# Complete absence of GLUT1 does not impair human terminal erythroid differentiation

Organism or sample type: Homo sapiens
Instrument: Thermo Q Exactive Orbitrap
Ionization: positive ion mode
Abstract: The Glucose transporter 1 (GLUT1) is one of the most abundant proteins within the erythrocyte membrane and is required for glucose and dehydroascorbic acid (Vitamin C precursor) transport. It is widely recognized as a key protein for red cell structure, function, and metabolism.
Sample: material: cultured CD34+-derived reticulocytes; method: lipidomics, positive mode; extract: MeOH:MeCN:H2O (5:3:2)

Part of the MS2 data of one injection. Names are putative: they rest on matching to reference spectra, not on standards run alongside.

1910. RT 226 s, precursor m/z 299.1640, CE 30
over 20%	91.0549 [C7H7+],225.1274 [C16H17O+ loss of C3H6O2]
5 to 20%	95.0865 [C7H11+],111.0810 [C7H11O+],142.9034,147.0806 [C10H11O+],299.1649 [C19H23O3+ precursor]
Result: The ion is C19H23O3+. May be an in-source fragment. Estimated probability 0.99.

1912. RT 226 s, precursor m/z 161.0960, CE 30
over 20%	105.0701 [C8H9+ loss of C3H4O],161.0958 [C11H13O+ precursor]
5 to 20%	101.0965,114.0414,118.0772 [C9H10+•],118.9671,119.0860 [C9H11+ loss of C2H2O],133.0649 [C9H9O+ loss of C2H4],133.1014 [C10H13+ loss of CO],140.9583
Result: The ion is C11H13O+. Estimated probability 1.00.

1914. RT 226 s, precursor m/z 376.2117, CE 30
over 20%	135.0804 [C9H11O+],191.1065 [C12H15O2+ from *C(C)(C)c1ccc(OCC2CO2)cc1],209.1171 [C12H17O3+ from *C(C)(C)c1ccc(OCC(O)CO)cc1]
5 to 20%	161.0961 [C11H13O+]
up to 5%	173.0960 [C12H13O+]
Result: C21H26O5, seen as [M+NH4]+. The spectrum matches Bisphenol A (2,3-dihydroxypropyl) glycidyl ether, CC(C)(c1ccc(OCC(O)CO)cc1)c1ccc(OCC2CO2)cc1 (MSI level 2).

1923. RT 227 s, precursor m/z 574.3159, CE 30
over 20%	124.8819,135.0802 [C9H11O+],135.0896,199.7786,209.1171 [C12H17O3+],212.2110,225.1271 [C16H17O+],299.1633
Result: The ion is C35H44NO6+. Class: Benzene and substituted derivatives. Estimated probability 0.90.

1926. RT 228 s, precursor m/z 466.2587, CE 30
over 20%	91.0547 [C7H7+],135.0803 [C9H11O+],191.1065 [C12H15O2+],209.1168
up to 5%	92.1028,225.1268,299.1655 [C19H23O3+]
Result: Likely formula C28H32O5 ([M+NH4]+, ion C28H36NO5+). Class: Benzene and substituted derivatives. Estimated probability 0.93.
Candidates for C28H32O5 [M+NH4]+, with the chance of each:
  CC(C)(c1ccc(OCC(O)COCc2ccccc2)cc1)c1ccc(OCC2CO2)cc1 (in silico) (0.19)
  other (0.81)

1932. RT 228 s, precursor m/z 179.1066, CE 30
over 20%	61.0682,71.0509,133.1009 [C10H13+ loss of CH2O2],136.1119,137.0961 [C9H13O+ loss of C2H2O],161.0961 [C11H13O+ loss of H2O],179.1062 [C11H15O2+ precursor]
Result: The ion is C11H15O2+. Estimated probability 0.99.
Candidates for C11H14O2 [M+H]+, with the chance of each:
  5-methyl-11-oxatricyclo[5.3.1.01,5]undec-8-en-10-one, CC12CCCC13OC(C=CC3=O)C2 (0.20)
  CC12CCC(=O)C=C1CCCC2=O (0.14)
  7a-ethyl-2,3,6,7-tetrahydroindene-1,5-dione, CCC12CCC(=O)C=C1CCC2=O (0.07)
  other (0.59)

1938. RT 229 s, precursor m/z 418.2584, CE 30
over 20%	117.0548 [C5H9O3+],135.0804 [C9H11O+],191.1065 [C12H15O2+],209.1173 [C12H17O3+]
5 to 20%	161.0961 [C11H13O+],173.0962 [C12H13O+]
up to 5%	251.1638
Result: The ion is C24H36NO5+. Class: Benzene and substituted derivatives. Estimated probability 1.00.

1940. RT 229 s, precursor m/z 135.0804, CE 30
over 20%	107.0495 [C7H7O+ loss of C2H4],135.0804 [C9H11O+ precursor]
5 to 20%	93.0373,95.0497 [C6H7O+ loss of C3H4],107.0857 [C8H11+ loss of CO]
up to 5%	75.0269,79.0548
Result: The ion is C9H11O+. Class: Phenol ethers. Estimated probability 1.00.

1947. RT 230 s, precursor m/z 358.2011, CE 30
over 20%	191.1064 [C12H15O2+ from *C(C)(C)c1ccc(OCC2CO2)cc1]
5 to 20%	135.0803 [C9H11O+],161.0960 [C11H13O+]
up to 5%	358.2014 [C21H28NO4+ precursor]
Result: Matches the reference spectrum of Bisphenol A diglycidyl ether. Formula C21H24O4, ion [M+NH4]+, structure c1(OCC2CO2)ccc(C(C)(C)c2ccc(OCC3CO3)cc2)cc1. (Benzenoids / Benzene and substituted derivatives)

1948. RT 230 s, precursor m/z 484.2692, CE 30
over 20%	135.0804 [C9H11O+],209.1170 [C12H17O3+]
5 to 20%	91.0547 [C7H7+],299.1638 [C19H23O3+]
up to 5%	225.1272
Result: The ion is C28H38NO6+. Class: Benzene and substituted derivatives. Estimated probability 0.99.

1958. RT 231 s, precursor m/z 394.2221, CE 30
over 20%	135.0803 [C9H11O+],209.1170 [C12H17O3+ from *C(C)(C)c1ccc(OCC(O)CO)cc1]
Result: Best structure, with high confidence: Bisphenol A bis(2,3-dihydroxypropyl) ether, CC(C)(c1ccc(OCC(O)CO)cc1)c1ccc(OCC(O)CO)cc1 (C21H28O6, [M+NH4]+). Class: Benzene and substituted derivatives. Estimated probability 0.93.
Candidates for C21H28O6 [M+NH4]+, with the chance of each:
  Bisphenol A bis(2,3-dihydroxypropyl) ether, CC(C)(c1ccc(OCC(O)CO)cc1)c1ccc(OCC(O)CO)cc1 (0.93)
  other (0.07)

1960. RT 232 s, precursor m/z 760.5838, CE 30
over 20%	92.1036,184.0732 [C5H15NO4P+]
5 to 20%	86.0968 [C5H12N+],402.8248,403.2682,440.3213,487.0864
Result: phosphatidylcholine; PC 34:1; C42H82NO8P; [M+H]+.

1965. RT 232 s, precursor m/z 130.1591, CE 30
over 20%	88.1126 [C5H14N+ loss of C3H6],130.1590 [C8H20N+ precursor]
up to 5%	74.0971 [C4H12N+ loss of C4H8],86.0970
Result: The ion is C8H20N+. Class: Organonitrogen compounds. Estimated probability 1.00.

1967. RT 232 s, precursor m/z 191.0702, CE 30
over 20%	135.0804 [C9H11O+ loss of C2O2],149.0232 [C8H5O3+ loss of C3H6]
up to 5%	107.0492
Result: The ion is C11H11O3+. Estimated probability 0.96.
Candidates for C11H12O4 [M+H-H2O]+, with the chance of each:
  2-propoxycarbonylbenzoic acid, CCCOC(=O)c1ccccc1C(=O)O (0.34)
  other (0.66)

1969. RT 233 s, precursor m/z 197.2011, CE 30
over 20%	197.2010 [C12H25N2+ precursor]
5 to 20%	71.0863 [C5H11+],98.0968 [C6H12N+ loss of C6H13N],100.1125 [C6H14N+ loss of C6H11N],127.1231 [C7H15N2+ loss of C5H10]
up to 5%	55.0552 [C4H7+],57.0707 [C4H9+],58.0659 [C3H8N+],81.0703,83.0860 [C6H11+],95.0860 [C7H11+],121.1016,123.0806,125.9844,128.0006,137.0958,139.0752,174.0057
Result: The ion is C12H25N2+. Estimated probability 0.99.

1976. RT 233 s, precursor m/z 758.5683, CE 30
over 20%	184.0733 [C5H15NO4P+]
5 to 20%	56.0342,75.9516,92.1011,291.7634,510.3778,631.2330
Result: Lipid: PC 34:2 (C42H80NO8P, [M+H]+).

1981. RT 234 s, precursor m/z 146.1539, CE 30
over 20%	58.0660 [C3H8N+ loss of C5H12O],86.0970 [C5H12N+ loss of C3H8O],100.1125 [C6H14N+ loss of C2H6O],104.1074 [C5H14NO+ loss of C3H6],146.1538 [C8H20NO+ precursor]
up to 5%	62.0608 [C2H8NO+ loss of C6H12],87.1050,92.1016,112.1447,114.1279 [C7H16N+ loss of CH4O],128.1065,128.1431 [C8H18N+ loss of H2O],129.1510
Result: Likely formula C8H19NO ([M+H]+, ion C8H20NO+). Class: Organonitrogen compounds. Estimated probability 0.90.
Candidates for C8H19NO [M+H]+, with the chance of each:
  N-ethyl-N-propylpropan-1-amine oxide, CCC[N+]([O-])(CC)CCC (0.31)
  CCCC[N+](C)([O-])CCC (in silico) (0.06)
  other (0.63)

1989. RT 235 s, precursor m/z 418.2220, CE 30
over 20%	117.0548 [C5H9O3+],135.0804 [C9H11O+],191.1064 [C12H15O2+],209.1171 [C12H17O3+]
5 to 20%	173.0961 [C12H13O+]
up to 5%	107.0499,161.0960 [C11H13O+],251.1641 [C15H23O3+]
Result: Likely formula C23H28O6 ([M+NH4]+, ion C23H32NO6+). Class: Benzene and substituted derivatives. Estimated probability 0.99.
Candidates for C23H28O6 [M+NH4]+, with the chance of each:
  CC(=O)OCC(O)COc1ccc(C(C)(C)c2ccc(OCC3CO3)cc2)cc1 (0.48)
  CC(=O)OC(CO)COc1ccc(C(C)(C)c2ccc(OCC3CO3)cc2)cc1 (in silico) (0.05)
  other (0.47)

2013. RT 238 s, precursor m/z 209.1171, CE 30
over 20%	135.0804 [C9H11O+ loss of C3H6O2],149.0233
5 to 20%	107.0494 [C7H7O+],209.1169 [C12H17O3+ precursor]
Result: The ion is C12H17O3+. May be an in-source fragment. Estimated probability 0.99.

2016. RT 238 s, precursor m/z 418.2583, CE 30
over 20%	117.0549 [C5H9O3+],135.0804 [C9H11O+],191.1064 [C12H15O2+],209.1170 [C12H17O3+]
5 to 20%	161.0959 [C11H13O+],173.0956,251.1638 [C15H23O3+]
Result: The ion is C24H36NO5+. Class: Benzene and substituted derivatives. Estimated probability 1.00.

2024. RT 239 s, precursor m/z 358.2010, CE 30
over 20%	191.1064 [C12H15O2+]
5 to 20%	135.0804 [C9H11O+],161.0960 [C11H13O+],358.2002 [C21H28NO4+ precursor]
up to 5%	92.1036
Result: The ion is C21H28NO4+. Class: Benzene and substituted derivatives. Estimated probability 1.00.

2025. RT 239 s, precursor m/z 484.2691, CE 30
over 20%	135.0804 [C9H11O+],209.1170 [C12H17O3+]
5 to 20%	91.0548 [C7H7+],225.1266
up to 5%	299.1636
Result: Likely formula C28H34O6 ([M+NH4]+, ion C28H38NO6+). Class: Benzene and substituted derivatives. Estimated probability 0.99.
Candidates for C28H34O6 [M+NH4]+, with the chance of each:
  CC(C)(c1ccc(OCC(O)CO)cc1)c1ccc(OCC(O)COCc2ccccc2)cc1 (in silico) (0.22)
  other (0.78)

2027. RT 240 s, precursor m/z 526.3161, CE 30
over 20%	135.0804 [C9H11O+],209.1171 [C12H17O3+],251.1636,299.1627
5 to 20%	54.0015,59.0612,75.0448 [C3H7O2+],84.8994,87.0185,89.0604,92.1037,117.0550 [C5H9O3+],117.0914 [C6H13O2+],225.1279 [C16H17O+],460.5234,506.8198
Result: Likely formula C31H40O6 ([M+NH4]+, ion C31H44NO6+). Class: Benzene and substituted derivatives. Estimated probability 0.92.
Candidates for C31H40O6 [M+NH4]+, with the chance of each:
  CC(C)OCC(O)COc1ccc(C(C)(C)c2ccc(OCC(O)COCc3ccccc3)cc2)cc1 (in silico) (0.21)
  other (0.79)

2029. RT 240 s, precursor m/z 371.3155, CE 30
over 20%	57.0707 [C4H9+],101.0604 [C5H9O2+],111.0444 [C6H7O2+],129.0547 [C6H9O3+],147.0650 [C6H11O4+],285.0085
5 to 20%	59.0611
Result: Level 3: C22H42O4 | [M+H]+ | Di(2-ethylhexyl) adipate or isomer | CCCCC(CC)COC(=O)CCCCC(=O)OCC(CC)CCCC. Class: Lipids and lipid-like molecules / Fatty Acyls.

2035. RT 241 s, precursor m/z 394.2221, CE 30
over 20%	135.0803 [C9H11O+],209.1169 [C12H17O3+ from *C(C)(C)c1ccc(OCC(O)CO)cc1]
Result: Best structure, with high confidence: Bisphenol A bis(2,3-dihydroxypropyl) ether, CC(C)(c1ccc(OCC(O)CO)cc1)c1ccc(OCC(O)CO)cc1 (C21H28O6, [M+NH4]+). Class: Benzene and substituted derivatives. Estimated probability 0.93.
Candidates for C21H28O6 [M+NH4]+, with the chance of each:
  Bisphenol A bis(2,3-dihydroxypropyl) ether, CC(C)(c1ccc(OCC(O)CO)cc1)c1ccc(OCC(O)CO)cc1 (0.93)
  other (0.07)

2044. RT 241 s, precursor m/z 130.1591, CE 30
over 20%	88.1126 [C5H14N+ loss of C3H6],130.1590 [C8H20N+ precursor]
up to 5%	74.0971 [C4H12N+ loss of C4H8]
Result: The ion is C8H20N+. Class: Organonitrogen compounds. Estimated probability 1.00.

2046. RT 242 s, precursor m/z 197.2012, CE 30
over 20%	197.2011 [C12H25N2+ precursor]
5 to 20%	71.0863 [C5H11+],98.0969 [C6H12N+ loss of C6H13N],100.1125 [C6H14N+ loss of C6H11N],127.1231 [C7H15N2+ loss of C5H10]
up to 5%	55.0551 [C4H7+],57.0707 [C4H9+],58.0659,83.0860 [C6H11+],95.0855 [C7H11+],109.0650,123.0806,125.9849,128.0002,137.0956,141.1379,155.9953,174.0065
Result: The ion is C12H25N2+. Estimated probability 0.99.

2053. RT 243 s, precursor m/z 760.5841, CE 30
over 20%	184.0730 [C5H15NO4P+]
5 to 20%	130.9536 [C3O4P+],414.5068,420.7810,430.7937,506.8403
Result: PC 34:1, C42H82NO8P, [M+H]+; phosphatidylcholine by its class-specific fragments.

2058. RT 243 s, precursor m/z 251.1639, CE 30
over 20%	75.0448 [C3H7O2+],135.0804 [C9H11O+],149.0233
5 to 20%	57.0342 [C3H5O+],59.0499 [C3H7O+],107.0493 [C7H7O+],117.0547 [C5H9O3+],117.0913 [C6H13O2+],177.1273 [C12H17O+ loss of C3H6O2],251.1642 [C15H23O3+ precursor]
up to 5%	50.0282,81.9368,95.0493 [C6H7O+],137.0393
Result: The ion is C15H23O3+. May be an in-source fragment. Estimated probability 0.99.
